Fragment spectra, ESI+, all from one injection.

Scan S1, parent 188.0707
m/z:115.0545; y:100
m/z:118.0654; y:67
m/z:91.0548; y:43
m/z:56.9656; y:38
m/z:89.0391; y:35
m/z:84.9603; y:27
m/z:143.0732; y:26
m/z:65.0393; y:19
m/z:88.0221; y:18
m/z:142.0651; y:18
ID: Composition C11H10NO2+; not identified further. tR 309 s.
Peaks:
m/z 65.0393 C5H5+ (C6H5NO2 lost)
m/z 89.0391 C7H5+ (C4H5NO2 lost)
m/z 91.0548 C7H7+ (C4H3NO2 lost)
m/z 115.0545 C9H7+ (C2H3NO2 lost)
m/z 118.0654 C8H8N+ (C3H2O2 lost)
m/z 142.0651 C10H8N+ (CH2O2 lost)
m/z 143.0732 C10H9N+•

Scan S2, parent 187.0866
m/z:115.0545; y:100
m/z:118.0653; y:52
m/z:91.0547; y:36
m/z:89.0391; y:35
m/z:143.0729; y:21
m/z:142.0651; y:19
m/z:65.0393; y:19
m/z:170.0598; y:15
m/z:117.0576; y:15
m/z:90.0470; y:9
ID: Ion C11H11N2O+, likely [M+H]+ of C11H10N2O; structure open. tR 311 s.
Structure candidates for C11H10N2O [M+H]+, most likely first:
3-(1H-indol-3-yl)prop-2-enamide, NC(=O)C=Cc1c[nH]c2ccccc12 (0.07)
4-(1H-indol-3-yl)azetidin-2-one, O=C1CC(c2c[nH]c3ccccc23)N1 (0.07)
not listed (0.86)
Peaks:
m/z 65.0393 C5H5+ (C6H6N2O lost)
m/z 89.0391 C7H5+ (C4H6N2O lost)
m/z 91.0547 C7H7+ (C4H4N2O lost)
m/z 115.0545 C9H7+ (C2H4N2O lost)
m/z 117.0576 C8H7N+•
m/z 118.0653 C8H8N+ (C3H3NO lost)
m/z 142.0651 C10H8N+ (CH3NO lost)
m/z 143.0729 C10H9N+•
m/z 170.0598 C11H8NO+ (NH3 lost)

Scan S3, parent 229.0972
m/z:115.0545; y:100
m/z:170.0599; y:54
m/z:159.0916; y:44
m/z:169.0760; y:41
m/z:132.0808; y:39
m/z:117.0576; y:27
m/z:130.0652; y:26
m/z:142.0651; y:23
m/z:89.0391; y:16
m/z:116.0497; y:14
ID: Composition C13H13N2O2+; not identified further. tR 311 s.
Peaks:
m/z 89.0391 C7H5+ (C6H8N2O2 lost)
m/z 115.0545 C9H7+ (C4H6N2O2 lost)
m/z 116.0497 C8H6N+ (C5H7NO2 lost)
m/z 130.0652 C9H8N+ (C4H5NO2 lost)
m/z 132.0808 C9H10N+ (C4H3NO2 lost)
m/z 142.0651 C10H8N+ (C3H5NO2 lost)
m/z 159.0916 C10H11N2+ (C3H2O2 lost)
m/z 169.0760 C11H9N2+ (C2H4O2 lost)
m/z 170.0599 C11H8NO+ (C2H5NO lost)

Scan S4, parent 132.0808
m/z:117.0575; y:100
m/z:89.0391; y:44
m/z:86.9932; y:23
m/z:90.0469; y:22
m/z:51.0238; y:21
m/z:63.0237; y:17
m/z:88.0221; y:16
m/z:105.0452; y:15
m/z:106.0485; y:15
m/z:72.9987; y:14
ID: Composition C9H10N+; not identified further. tR 316 s.
Peaks:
m/z 51.0238 C4H3+ (C5H7N lost)
m/z 63.0237 C5H3+ (C4H7N lost)
m/z 89.0391 C7H5+ (C2H5N lost)
m/z 90.0469 C7H6+•
m/z 117.0575 C8H7N+•

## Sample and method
Run details: run type: pooled QC; method: reversed-phase C18 LC, Q Exactive, data-dependent MS/MS
Project: MetaboLights MTBLS946 - GNPS Urinary metabolomics reveals kynurenine pathway perturbation in newborns with transposition of great arteries after surgical repair.
